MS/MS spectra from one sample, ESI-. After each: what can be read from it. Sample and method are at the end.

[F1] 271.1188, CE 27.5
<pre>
59.0139=100 [C2H3O2-]
61.9883=2
176.0118=4
191.0349=4
271.1190=2 [C13H19O6- (precursor)]
</pre>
Best ion formula, uncertain: C13H19O6-.

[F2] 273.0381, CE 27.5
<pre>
78.9590=100 [O3P- loss of C7H14O6]
87.0087=9 [C3H3O3- loss of C4H11O6P]
96.9694=6 [H2O4P- loss of C7H12O5]
110.9852=75 [CH4O4P- loss of C6H10O5]
237.0613=3
241.0119=17 [C6H10O8P- loss of CH4O]
273.0382=86 [C7H14O9P- (precursor)]
</pre>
Likely formula C7H15O9P ([M-H]-, ion C7H14O9P-).
Ranked candidates for C7H15O9P [M-H]-: COP(=O)(O)OC1C(O)C(O)C(O)C(O)C1O (0.47) | COP(=O)(O)OC1OC(CO)C(O)C(O)C1O (0.13) | COP(=O)(O)OCC1OC(O)C(O)C(O)C1O (0.04) | something else (0.36)

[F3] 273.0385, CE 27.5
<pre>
78.9590=100 [O3P- loss of C7H14O6]
96.9696=6 [H2O4P- loss of C7H12O5]
110.9853=77 [CH4O4P- loss of C6H10O5]
241.0120=20 [C6H10O8P- loss of CH4O]
273.0384=89 [C7H14O9P- (precursor)]
</pre>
Likely formula C7H15O9P ([M-H]-, ion C7H14O9P-).
Ranked candidates for C7H15O9P [M-H]-: COP(=O)(O)OC1C(O)C(O)C(O)C(O)C1O (0.47) | COP(=O)(O)OC1OC(CO)C(O)C(O)C1O (0.13) | COP(=O)(O)OCC1OC(O)C(O)C(O)C1O (0.04) | something else (0.36)

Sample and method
Study organism: Triticum aestivum
Mass spectrometer: Q Exactive
Study: Reference metabolome of Triticum aestivum, several tissues, redundant spectra removed
